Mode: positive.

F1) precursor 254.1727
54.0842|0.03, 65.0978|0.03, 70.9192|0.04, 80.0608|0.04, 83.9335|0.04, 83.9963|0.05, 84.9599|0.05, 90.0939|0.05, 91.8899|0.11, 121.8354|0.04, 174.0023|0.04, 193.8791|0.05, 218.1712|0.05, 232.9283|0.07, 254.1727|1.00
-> No confident match or formula. RT = 159 s

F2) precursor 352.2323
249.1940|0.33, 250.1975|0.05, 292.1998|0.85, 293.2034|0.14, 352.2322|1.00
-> Unassigned. RT = 193 s

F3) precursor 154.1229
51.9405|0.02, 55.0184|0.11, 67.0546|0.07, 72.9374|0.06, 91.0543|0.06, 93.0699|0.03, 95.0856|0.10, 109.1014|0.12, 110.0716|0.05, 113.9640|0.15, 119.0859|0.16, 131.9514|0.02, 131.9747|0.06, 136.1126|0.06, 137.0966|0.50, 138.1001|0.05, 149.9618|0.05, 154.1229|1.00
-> Composition C9H16NO+; not identified further. (p = 1.00). RT = 64 s.
Annotated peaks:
55.0184 = C3H3O+ (C6H13N lost)
67.0546 = C5H7+ (C4H9NO lost)
91.0543 = C7H7+ (C2H9NO lost)
93.0699 = C7H9+ (C2H7NO lost)
95.0856 = C7H11+ (C2H5NO lost)
109.1014 = C8H13+ (CH3NO lost)
119.0859 = C9H11+ (H2O + NH3 lost)
136.1126 = C9H14N+ (H2O lost)
137.0966 = C9H13O+ (NH3 lost)
154.1229 = C9H16NO+ (precursor)

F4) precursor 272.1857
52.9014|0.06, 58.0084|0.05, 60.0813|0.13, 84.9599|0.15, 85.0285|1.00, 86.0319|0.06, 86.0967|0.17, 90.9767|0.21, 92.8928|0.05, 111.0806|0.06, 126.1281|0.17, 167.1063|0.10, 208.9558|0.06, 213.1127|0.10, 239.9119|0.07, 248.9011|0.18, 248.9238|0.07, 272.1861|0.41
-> Fragments are those of a acylcarnitine. Mass fits CAR 7:1, C14H25NO4, as [M+H]+. RT = 165 s.
Annotated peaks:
60.0813 = C3H10N+
85.0285 = C4H5O2+
86.0967 = C5H12N+
111.0806 = C7H11O+
126.1281 = C8H16N+
167.1063 = C10H15O2+
213.1127 = C11H17O4+ (C3H9N lost)
272.1861 = C14H26NO4+ (precursor)

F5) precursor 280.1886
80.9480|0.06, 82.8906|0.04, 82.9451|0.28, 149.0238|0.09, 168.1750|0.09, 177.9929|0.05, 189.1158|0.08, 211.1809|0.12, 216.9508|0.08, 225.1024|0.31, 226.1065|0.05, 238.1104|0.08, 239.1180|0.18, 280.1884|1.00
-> No confident match or formula. RT = 267 s

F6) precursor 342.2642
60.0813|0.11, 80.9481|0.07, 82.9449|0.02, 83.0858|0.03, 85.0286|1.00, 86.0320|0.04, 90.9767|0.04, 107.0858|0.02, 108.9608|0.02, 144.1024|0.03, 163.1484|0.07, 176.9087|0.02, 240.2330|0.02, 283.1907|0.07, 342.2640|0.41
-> acylcarnitine; CAR 12:1; C19H35NO4; [M+H]+. RT = 255 s.
Annotated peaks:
60.0813 = C3H10N+
85.0286 = C4H5O2+
163.1484 = C12H19+
283.1907 = C16H27O4+ (C3H9N lost)
342.2640 = C19H36NO4+ (precursor)

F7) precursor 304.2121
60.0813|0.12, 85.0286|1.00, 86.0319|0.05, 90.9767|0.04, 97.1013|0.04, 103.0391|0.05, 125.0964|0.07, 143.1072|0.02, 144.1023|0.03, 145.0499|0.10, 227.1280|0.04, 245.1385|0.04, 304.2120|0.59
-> [M+H]+ of CAR 8:0;O, C15H29NO5 (rule-based lipid annotation). RT = 164 s.
Annotated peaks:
60.0813 = C3H10N+
85.0286 = C4H5O2+
103.0391 = C4H7O3+
125.0964 = C8H13O+
145.0499 = C6H9O4+
227.1280 = C12H19O4+ (C3H11NO lost)
245.1385 = C12H21O5+ (C3H9N lost)
304.2120 = C15H30NO5+ (precursor)

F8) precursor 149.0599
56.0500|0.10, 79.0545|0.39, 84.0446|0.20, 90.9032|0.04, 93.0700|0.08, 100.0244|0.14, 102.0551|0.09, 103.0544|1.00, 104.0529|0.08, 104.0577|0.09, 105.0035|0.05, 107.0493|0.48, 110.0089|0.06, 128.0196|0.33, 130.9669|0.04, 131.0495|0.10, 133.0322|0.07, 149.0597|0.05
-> Ion C9H9O2+, likely [M+H]+ of C9H8O2; structure open. (p = 0.97). RT = 30 s.
Annotated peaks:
79.0545 = C6H7+ (C3H2O2 lost)
93.0700 = C7H9+ (C2O2 lost)
103.0544 = C8H7+ (CH2O2 lost)
107.0493 = C7H7O+ (C2H2O lost)
131.0495 = C9H7O+ (H2O lost)
149.0597 = C9H9O2+ (precursor)

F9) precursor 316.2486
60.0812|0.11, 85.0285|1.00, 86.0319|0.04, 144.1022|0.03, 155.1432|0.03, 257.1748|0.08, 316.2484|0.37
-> C17H33NO4, seen as [M+H]+: CAR 10:0. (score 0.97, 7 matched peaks). RT = 240 s.
Annotated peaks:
60.0812 = C3H10N+
85.0285 = C4H5O2+
144.1022 = C7H14NO2+
155.1432 = C10H19O+
257.1748 = C14H25O4+ (C3H9N lost)
316.2484 = C17H34NO4+ (precursor)

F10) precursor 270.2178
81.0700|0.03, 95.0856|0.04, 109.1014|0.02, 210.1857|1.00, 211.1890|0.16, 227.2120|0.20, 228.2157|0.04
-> Ion C14H28N3O2+, likely [M+H]+ of C14H27N3O2; structure open. (p = 0.90). RT = 193 s.
Annotated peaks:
95.0856 = C7H11+
210.1857 = C13H24NO+ (CH4N2O lost)
227.2120 = C13H27N2O+ (HNCO lost)

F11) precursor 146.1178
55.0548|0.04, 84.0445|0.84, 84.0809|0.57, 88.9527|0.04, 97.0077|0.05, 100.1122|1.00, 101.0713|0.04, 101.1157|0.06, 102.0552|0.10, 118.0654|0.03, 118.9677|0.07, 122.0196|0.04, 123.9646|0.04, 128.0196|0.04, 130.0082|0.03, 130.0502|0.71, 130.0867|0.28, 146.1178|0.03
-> Composition C7H16NO2+; not identified further. Class: Carboxylic acids and derivatives. (p = 1.00). RT = 43 s.
Annotated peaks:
55.0548 = C4H7+ (C3H9NO2 lost)
84.0445 = C4H6NO+ (C3H10O lost)
84.0809 = C5H10N+ (C2H6O2 lost)
100.1122 = C6H14N+ (CH2O2 lost)
102.0552 = C4H8NO2+ (C3H8 lost)
130.0867 = C6H12NO2+ (CH4 lost)
146.1178 = C7H16NO2+ (precursor)

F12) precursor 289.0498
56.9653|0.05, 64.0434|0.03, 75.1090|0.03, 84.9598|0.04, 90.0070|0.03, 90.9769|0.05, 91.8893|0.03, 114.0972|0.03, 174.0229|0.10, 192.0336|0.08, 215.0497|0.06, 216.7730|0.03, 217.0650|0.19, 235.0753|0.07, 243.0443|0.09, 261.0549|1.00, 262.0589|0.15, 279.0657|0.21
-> No confident match or formula. RT = 59 s

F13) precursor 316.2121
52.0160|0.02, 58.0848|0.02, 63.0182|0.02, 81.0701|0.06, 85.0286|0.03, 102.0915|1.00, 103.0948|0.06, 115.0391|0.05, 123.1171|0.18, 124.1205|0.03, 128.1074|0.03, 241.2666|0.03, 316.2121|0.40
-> Ion C16H30NO5+, likely [M+H]+ of C16H29NO5; structure open. Class: Fatty Acyls. (p = 0.91). RT = 123 s.
Annotated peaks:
81.0701 = C6H9+
102.0915 = C5H12NO+
115.0391 = C5H7O3+
123.1171 = C9H15+
316.2121 = C16H30NO5+ (precursor)
Ranked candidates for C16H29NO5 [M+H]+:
COC(=O)CCC(=O)OCCN1C(C)(C)CC(O)CC1(C)C 0.11
CC1(C)CC(OC(=O)CCCC(=O)O)CC(C)(C)N1CCO (in silico) 0.03
COC(=O)CCC(=O)OC1CC(C)(C)N(CCO)C(C)(C)C1 (in silico) 0.03
something else 0.83

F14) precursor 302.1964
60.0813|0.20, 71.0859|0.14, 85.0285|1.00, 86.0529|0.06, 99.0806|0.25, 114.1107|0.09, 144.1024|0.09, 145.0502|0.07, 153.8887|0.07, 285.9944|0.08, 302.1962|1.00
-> Level 3: CAR 8:1;O | C15H27NO5 | [M+H]+. RT = 170 s.
Annotated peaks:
60.0813 = C3H10N+
71.0859 = C5H11+
85.0285 = C4H5O2+
99.0806 = C6H11O+
144.1024 = C7H14NO2+
145.0502 = C6H9O4+
302.1962 = C15H28NO5+ (precursor)

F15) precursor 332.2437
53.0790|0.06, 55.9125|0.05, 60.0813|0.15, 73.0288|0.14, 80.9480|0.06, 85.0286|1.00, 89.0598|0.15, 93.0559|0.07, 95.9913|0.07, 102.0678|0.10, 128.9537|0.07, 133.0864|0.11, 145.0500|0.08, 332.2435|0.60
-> CAR 10:0;O, C17H33NO5, [M+H]+; acylcarnitine by its class-specific fragments. RT = 209 s.
Annotated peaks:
60.0813 = C3H10N+
73.0288 = C3H5O2+
85.0286 = C4H5O2+
145.0500 = C6H9O4+
332.2435 = C17H34NO5+ (precursor)

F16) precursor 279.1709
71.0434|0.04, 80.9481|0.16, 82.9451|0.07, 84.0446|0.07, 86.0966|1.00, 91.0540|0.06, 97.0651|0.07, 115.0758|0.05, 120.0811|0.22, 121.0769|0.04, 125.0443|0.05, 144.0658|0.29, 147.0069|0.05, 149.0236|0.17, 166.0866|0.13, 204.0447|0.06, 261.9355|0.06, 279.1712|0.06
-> Ion C15H23N2O3+, likely [M+H]+ of C15H22N2O3; structure open. Class: Carboxylic acids and derivatives. (p = 0.96). RT = 155 s.
Annotated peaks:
84.0446 = C4H6NO+
86.0966 = C5H12N+
91.0540 = C7H7+
97.0651 = C6H9O+
115.0758 = C6H11O2+
120.0811 = C8H10N+
121.0769 = C7H9N2+
144.0658 = C6H10NO3+
149.0236 = C8H5O3+
166.0866 = C9H12NO2+
279.1712 = C15H23N2O3+ (precursor)
Ranked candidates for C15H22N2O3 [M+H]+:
H-Leu-Phe-OH, CC(C)CC(N)C(=O)NC(Cc1ccccc1)C(=O)O 0.20
H-Ile-Phe, CCC(C)C(N)C(=O)NC(Cc1ccccc1)C(=O)O 0.12
something else 0.68

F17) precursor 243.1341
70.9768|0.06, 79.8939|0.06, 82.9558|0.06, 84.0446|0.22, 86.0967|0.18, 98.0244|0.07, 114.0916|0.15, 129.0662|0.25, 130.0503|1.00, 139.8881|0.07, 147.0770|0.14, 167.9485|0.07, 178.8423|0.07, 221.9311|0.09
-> Ion C11H19N2O4+, likely [M+H]+ of C11H18N2O4; structure open. (p = 0.91). RT = 125 s.
Annotated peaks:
84.0446 = C4H6NO+
86.0967 = C5H12N+
98.0244 = C4H4NO2+
114.0916 = C6H12NO+
129.0662 = C5H9N2O2+
130.0503 = C5H8NO3+
147.0770 = C5H11N2O3+ (C6H8O lost)
Ranked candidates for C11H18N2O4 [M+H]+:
5-amino-2-(hex-2-enoylamino)-5-oxopentanoic acid, CCCC=CC(=O)NC(CCC(N)=O)C(=O)O (in silico) 0.17
something else 0.83

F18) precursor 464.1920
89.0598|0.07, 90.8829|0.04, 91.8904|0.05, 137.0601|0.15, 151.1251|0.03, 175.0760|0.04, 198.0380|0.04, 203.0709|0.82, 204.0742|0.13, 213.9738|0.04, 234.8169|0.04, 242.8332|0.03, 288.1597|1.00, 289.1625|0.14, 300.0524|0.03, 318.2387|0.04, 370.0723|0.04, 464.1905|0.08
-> Ion C23H30NO9+, likely [M+H]+ of C23H29NO9; structure open. Class: Organooxygen compounds. (p = 0.94). RT = 200 s.
Annotated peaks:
89.0598 = C4H9O2+
137.0601 = C8H9O2+
203.0709 = C12H11O3+
288.1597 = C17H22NO3+
464.1905 = C23H30NO9+ (precursor)
Ranked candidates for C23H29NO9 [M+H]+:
COc1cc(C=CC=CC(=O)N2CCCCC2)ccc1OC1OC(C(=O)O)C(O)C(O)C1O (in silico) 0.20
something else 0.80

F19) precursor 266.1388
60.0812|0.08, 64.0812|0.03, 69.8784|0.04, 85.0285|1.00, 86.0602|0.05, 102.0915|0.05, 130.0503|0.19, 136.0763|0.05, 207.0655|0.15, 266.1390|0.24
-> Composition C14H20NO4+; not identified further. (p = 1.00). RT = 127 s.
Annotated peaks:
60.0812 = C3H10N+
85.0285 = C4H5O2+
86.0602 = C4H8NO+
102.0915 = C5H12NO+
130.0503 = C5H8NO3+
136.0763 = C8H10NO+
207.0655 = C11H11O4+ (C3H9N lost)
266.1390 = C14H20NO4+ (precursor)

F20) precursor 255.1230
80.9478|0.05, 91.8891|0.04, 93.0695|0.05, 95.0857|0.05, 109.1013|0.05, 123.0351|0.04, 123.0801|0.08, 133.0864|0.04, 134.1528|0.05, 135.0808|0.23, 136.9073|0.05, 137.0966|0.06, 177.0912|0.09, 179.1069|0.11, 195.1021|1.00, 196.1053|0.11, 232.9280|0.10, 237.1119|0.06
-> Ion C13H19O5+, likely [M+H]+ of C13H18O5; structure open. (p = 0.94). RT = 219 s.
Annotated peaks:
93.0695 = C7H9+
95.0857 = C7H11+
109.1013 = C8H13+
123.0801 = C8H11O+
133.0864 = C6H13O3+
135.0808 = C9H11O+
137.0966 = C9H13O+
177.0912 = C11H13O2+ (C2H6O3 lost)
179.1069 = C11H15O2+ (C2H4O3 lost)
195.1021 = C11H15O3+ (C2H4O2 lost)
237.1119 = C13H17O4+ (H2O lost)
Ranked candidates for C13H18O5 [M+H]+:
3,4-dimethyl-5-carboxyethyl-2-furanbutanoic acid, Cc1c(CCCC(=O)O)oc(CCC(=O)O)c1C 0.49
4-methyl-5-carboxyethyl-2-furanpentanoic acid, Cc1cc(CCCCC(=O)O)oc1CCC(=O)O 0.11
something else 0.40

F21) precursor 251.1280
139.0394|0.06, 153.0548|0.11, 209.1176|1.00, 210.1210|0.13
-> Composition C14H19O4+; not identified further. (p = 1.00). RT = 271 s.
Annotated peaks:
139.0394 = C7H7O3+
153.0548 = C8H9O3+ (C6H10O lost)
209.1176 = C12H17O3+ (C2H2O lost)
Ranked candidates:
CCCCCc1oc(CCC(=O)O)c(C(=O)O)c1C as [M+H-H2O]+ 0.12
(7-methoxy-2,2-dimethyl-3,4-dihydrochromen-6-yl) acetate, COc1cc2c(cc1OC(C)=O)CCC(C)(C)O2 as [M+H]+ 0.10
something else 0.78

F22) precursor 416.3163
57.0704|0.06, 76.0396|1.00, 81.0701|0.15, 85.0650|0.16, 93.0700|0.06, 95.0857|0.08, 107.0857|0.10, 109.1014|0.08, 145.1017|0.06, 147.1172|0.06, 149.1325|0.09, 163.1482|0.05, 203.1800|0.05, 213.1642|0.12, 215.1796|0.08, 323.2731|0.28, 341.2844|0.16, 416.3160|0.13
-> Composition C26H42NO3+; not identified further. Class: Steroids and steroid derivatives. (p = 1.00). RT = 255 s.
Annotated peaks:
57.0704 = C4H9+
76.0396 = C2H6NO2+
81.0701 = C6H9+
85.0650 = C5H9O+
93.0700 = C7H9+
95.0857 = C7H11+
107.0857 = C8H11+
109.1014 = C8H13+
145.1017 = C11H13+
147.1172 = C11H15+
149.1325 = C11H17+
163.1482 = C12H19+
203.1800 = C15H23+
213.1642 = C16H21+
215.1796 = C16H23+
323.2731 = C24H35+ (C2H7NO3 lost)
341.2844 = C24H37O+ (C2H5NO2 lost)
416.3160 = C26H42NO3+ (precursor)

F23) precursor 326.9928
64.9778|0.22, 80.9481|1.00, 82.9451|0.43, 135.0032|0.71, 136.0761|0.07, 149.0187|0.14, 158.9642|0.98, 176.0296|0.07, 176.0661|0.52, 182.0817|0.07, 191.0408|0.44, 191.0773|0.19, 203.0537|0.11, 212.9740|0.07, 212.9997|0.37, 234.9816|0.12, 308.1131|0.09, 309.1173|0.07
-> Unassigned. RT = 20 s

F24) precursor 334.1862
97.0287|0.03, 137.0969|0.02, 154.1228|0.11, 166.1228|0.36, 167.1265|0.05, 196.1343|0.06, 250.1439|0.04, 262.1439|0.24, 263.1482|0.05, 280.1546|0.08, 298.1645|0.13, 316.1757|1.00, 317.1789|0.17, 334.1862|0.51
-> Ion C15H28NO7+, likely [M+H]+ of C15H27NO7; structure open. (p = 0.91). RT = 62 s.
Annotated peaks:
154.1228 = C9H16NO+
166.1228 = C10H16NO+
196.1343 = C11H18NO2+
250.1439 = C14H20NO3+ (CH8O4 lost)
262.1439 = C15H20NO3+ (H8O4 lost)
280.1546 = C15H22NO4+ (3 H2O lost)
298.1645 = C15H24NO5+ (2 H2O lost)
316.1757 = C15H26NO6+ (H2O lost)
334.1862 = C15H28NO7+ (precursor)

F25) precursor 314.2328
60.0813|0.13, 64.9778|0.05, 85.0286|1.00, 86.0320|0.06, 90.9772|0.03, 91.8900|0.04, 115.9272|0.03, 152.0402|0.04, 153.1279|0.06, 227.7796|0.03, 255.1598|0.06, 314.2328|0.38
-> Level 3: CAR 10:1 | C17H31NO4 | [M+H]+. RT = 224 s.
Annotated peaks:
60.0813 = C3H10N+
85.0286 = C4H5O2+
153.1279 = C10H17O+
255.1598 = C14H23O4+ (C3H9N lost)
314.2328 = C17H32NO4+ (precursor)

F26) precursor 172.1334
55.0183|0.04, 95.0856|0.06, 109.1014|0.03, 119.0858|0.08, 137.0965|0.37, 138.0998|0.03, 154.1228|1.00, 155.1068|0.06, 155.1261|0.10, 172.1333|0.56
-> [M+H]+ of gabapentin (C9H17NO2); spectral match. NCC1(CC(=O)O)CCCCC1. RT = 63 s.
Annotated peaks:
55.0183 = C3H3O+
95.0856 = C7H11+ (C2H7NO2 lost)
109.1014 = C8H13+ (CH5NO2 lost)
119.0858 = C9H11+ (2 H2O + NH3 lost)
137.0965 = C9H13O+ (H2O + NH3 lost)
154.1228 = C9H16NO+ (H2O lost)
155.1068 = C9H15O2+ (NH3 lost)
172.1333 = C9H18NO2+ (precursor)

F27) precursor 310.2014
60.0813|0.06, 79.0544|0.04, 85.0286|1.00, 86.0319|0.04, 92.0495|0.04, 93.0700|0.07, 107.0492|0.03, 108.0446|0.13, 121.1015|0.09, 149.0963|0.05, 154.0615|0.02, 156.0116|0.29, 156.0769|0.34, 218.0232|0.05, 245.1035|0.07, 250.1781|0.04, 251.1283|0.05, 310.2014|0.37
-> acylcarnitine; CAR 10:3; C17H27NO4; [M+H]+. RT = 206 s.
Annotated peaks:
60.0813 = C3H10N+
85.0286 = C4H5O2+
93.0700 = C7H9+
108.0446 = C6H6NO+
121.1015 = C9H13+
149.0963 = C10H13O+
251.1283 = C14H19O4+ (C3H9N lost)
310.2014 = C17H28NO4+ (precursor)

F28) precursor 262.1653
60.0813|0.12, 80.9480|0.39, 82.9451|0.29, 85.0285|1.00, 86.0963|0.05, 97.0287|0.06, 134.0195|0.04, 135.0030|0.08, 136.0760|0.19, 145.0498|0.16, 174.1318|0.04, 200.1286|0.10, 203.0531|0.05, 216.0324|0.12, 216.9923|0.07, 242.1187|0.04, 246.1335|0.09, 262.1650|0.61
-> Level 3: CAR 5:0;O | C12H23NO5 | [M+H]+. RT = 24 s.
Annotated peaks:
60.0813 = C3H10N+
85.0285 = C4H5O2+
86.0963 = C5H12N+
97.0287 = C5H5O2+
136.0760 = C8H10NO+
145.0498 = C6H9O4+
200.1286 = C10H18NO3+ (C2H6O2 lost)
246.1335 = C11H20NO5+ (CH4 lost)
262.1650 = C12H24NO5+ (precursor)

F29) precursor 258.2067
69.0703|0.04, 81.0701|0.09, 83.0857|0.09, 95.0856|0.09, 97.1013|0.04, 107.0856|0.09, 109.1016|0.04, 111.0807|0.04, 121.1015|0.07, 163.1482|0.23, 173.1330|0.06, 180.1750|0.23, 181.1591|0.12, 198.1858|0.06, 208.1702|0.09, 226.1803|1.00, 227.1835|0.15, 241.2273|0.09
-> Ion C14H28NO3+, likely [M+H]+ of C14H27NO3; structure open. Class: Fatty Acyls. (p = 0.96). RT = 267 s.
Annotated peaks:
81.0701 = C6H9+
83.0857 = C6H11+
95.0856 = C7H11+
97.1013 = C7H13+
107.0856 = C8H11+
121.1015 = C9H13+
163.1482 = C12H19+ (C2H9NO3 lost)
173.1330 = C13H17+ (CH11NO3 lost)
180.1750 = C12H22N+ (C2H6O3 lost)
181.1591 = C12H21O+ (C2H7NO2 lost)
198.1858 = C12H24NO+ (C2H4O2 lost)
208.1702 = C13H22NO+ (CH6O2 lost)
226.1803 = C13H24NO2+ (CH4O lost)
Ranked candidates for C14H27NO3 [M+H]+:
COC(=O)CCCCCCCCCCCC(N)=O (in silico) 0.09
14-amino-14-oxotetradecanoic acid, NC(=O)CCCCCCCCCCCCC(=O)O (in silico) 0.03
something else 0.88
